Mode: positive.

{"title": "S1", "charge_state": "1+", "precursor_mz": 413.2762, "mzs": [72.0810, 81.0700, 95.0854, 114.0913, 131.1177, 149.0959, 150.0994, 175.1122, 189.1269, 190.1306, 336.3247, 395.3636, 396.3666, 413.2768], "intensities": [1196, 799, 747, 4622, 5674, 2015, 1223, 646, 1749, 1222, 655, 3149, 864, 10000], "annotation": ["C4H10N+", "C6H9+", "C7H11+", "C6H12NO+", "C6H15N2O+", "C10H13O+", "", "C12H15O+", "C13H17O+", "", "", "", "", "C23H38N2NaO3+ precursor"]}
Likely formula C23H38N2O3 ([M+Na]+, ion C23H38N2NaO3+). Another ion of the same compound would help confirm this. Confidence 0.92. Retention 5.1 min.

{"title": "S2", "charge_state": "1+", "precursor_mz": 293.2458, "mzs": [67.0545, 69.0701, 81.0700, 83.0856, 93.0698, 95.0855, 109.1011, 121.1010, 123.1166, 135.1166, 147.1167, 161.1324, 243.2103, 261.2208], "intensities": [6514, 1247, 10000, 1295, 1521, 9976, 5083, 2244, 2998, 1283, 2094, 1830, 1586, 1785], "annotation": ["C5H7+", "C5H9+", "C6H9+", "C6H11+", "C7H9+", "C7H11+ loss of C12H22O2", "C8H13+ loss of C11H20O2", "C9H13+ loss of C10H20O2", "C9H15+ loss of C10H18O2", "C10H15+ loss of C9H18O2", "C11H15+ loss of C8H18O2", "C12H17+ loss of C7H16O2", "C18H27+ loss of CH6O2", "C18H29O+ loss of CH4O"]}
Ion formula probably C19H33O2+. Another ion of the same compound would help confirm this. Confidence 0.89. Retention 5.2 min.

{"title": "S3", "charge_state": "1+", "precursor_mz": 309.2411, "mzs": [67.0545, 81.0700, 83.0856, 93.0699, 95.0855, 107.0854, 121.1011, 123.0440, 133.1012, 135.1167, 149.1323, 151.1117, 277.2154, 309.2405], "intensities": [3025, 3992, 2224, 3645, 4353, 3193, 6670, 2966, 2263, 6011, 2520, 2449, 10000, 2751], "annotation": ["C5H7+", "C6H9+", "C6H11+", "C7H9+", "C7H11+", "C8H11+", "C9H13+ loss of C10H20O3", "", "C10H13+ loss of C9H20O3", "C10H15+ loss of C9H18O3", "C11H17+ loss of C8H16O3", "C10H15O+ loss of C9H18O2", "C18H29O2+ loss of CH4O", "C19H33O3+ precursor"]}
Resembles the [M+H-H2O]+ spectrum of FA 18:1;O methyl ester (m/z 295.2632); the precursor differs by +O -H2. 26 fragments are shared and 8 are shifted. That gives C19H33O3+. The formula is firmer than the structure. Retention 5.0 min.

{"title": "S4", "charge_state": "1+", "precursor_mz": 520.3366, "mzs": [81.0700, 86.0964, 95.0854, 104.1070, 109.1010, 121.1008, 140.0679, 149.0965, 184.0732, 479.3128, 480.3163, 520.3335], "intensities": [443, 897, 562, 3049, 443, 504, 494, 875, 3628, 10000, 3784, 558], "annotation": ["C6H9+", "C5H12N+", "C7H11+", "C5H14NO+", "C8H13+", "C9H13+", "", "C10H13O+", "C5H15NO4P+", "C24H48O7P+ loss of C2H3N", "", "C26H51NO7P+ precursor"]}
The ion is C26H51NO7P+. Confidence 0.95. Retention 5.1 min.

{"title": "S5", "charge_state": "1+", "precursor_mz": 343.2480, "mzs": [67.0545, 69.0702, 81.0700, 93.0698, 95.0854, 97.1010, 107.0854, 109.1011, 121.1010, 133.1009, 135.1165, 275.2000, 293.2103, 294.2133], "intensities": [2089, 1564, 3894, 1682, 4229, 1494, 1604, 3020, 3049, 1716, 1516, 5415, 10000, 1938], "annotation": ["C5H7+", "C5H9+", "C6H9+", "C7H9+", "C7H11+", "C7H13+", "C8H11+", "C8H13+", "C9H13+", "C10H13+", "C10H15+", "C18H27O2+ loss of CH8O3", "C18H29O3+ loss of CH6O2", ""]}
Likely formula C19H34O5 ([M+H]+, ion C19H35O5+). Confidence 0.90. Retention 5.1 min.
Structure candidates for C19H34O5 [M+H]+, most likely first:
- 9% 13-Hydroxy-9-methoxy-10-oxo-11-octadecenoic acid, CCCCCC(O)C=CC(=O)C(CCCCCCCC(=O)O)OC
- 91% not listed

{"title": "S6", "charge_state": "1+", "precursor_mz": 459.3108, "mzs": [81.0700, 95.0854, 107.0853, 109.1011, 119.0854, 121.1011, 133.1012, 145.1011, 149.0959, 151.0752, 161.1324, 175.1480, 177.1637, 179.1430], "intensities": [3252, 5757, 3862, 4512, 3257, 4192, 2910, 2815, 7100, 10000, 4910, 3162, 3174, 4661], "annotation": ["C6H9+", "C7H11+", "C8H11+", "C8H13+", "C9H11+", "C9H13+", "C10H13+", "C11H13+", "C10H13O+", "C9H11O2+", "C12H17+", "C13H19+", "C13H21+", "C12H19O+"]}
The ion is C28H43O5+. Confidence 0.90. Retention 4.9 min.

{"title": "S7", "charge_state": "1+", "precursor_mz": 391.2909, "mzs": [57.0703, 71.0858, 91.0542, 114.0913, 117.0698, 131.1178, 149.0232, 152.1069, 153.1102, 162.0912, 167.0338, 205.1333, 373.2845, 374.2879], "intensities": [901, 1168, 1968, 880, 4539, 820, 7554, 10000, 800, 978, 718, 1069, 1914, 707], "annotation": ["C4H9+", "C5H11+", "C7H7+", "C6H12NO+", "C9H9+", "C6H15N2O+", "C8H5O3+", "C9H14NO+", "", "C10H12NO+", "", "C12H17N2O+ loss of C11H22O2", "C23H37N2O2+ loss of H2O", ""]}
Likely formula C23H38N2O3 ([M+H]+, ion C23H39N2O3+). Confidence 0.96. Retention 5.1 min.
Structure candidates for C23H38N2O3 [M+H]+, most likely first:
- 16% CCCCCCCCCCC(=O)NC(C)C(=O)NC(CO)Cc1ccccc1 (in silico)
- 84% not listed

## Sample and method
Organism or sample type: Mus musculus
Acquired on: Q Exactive
This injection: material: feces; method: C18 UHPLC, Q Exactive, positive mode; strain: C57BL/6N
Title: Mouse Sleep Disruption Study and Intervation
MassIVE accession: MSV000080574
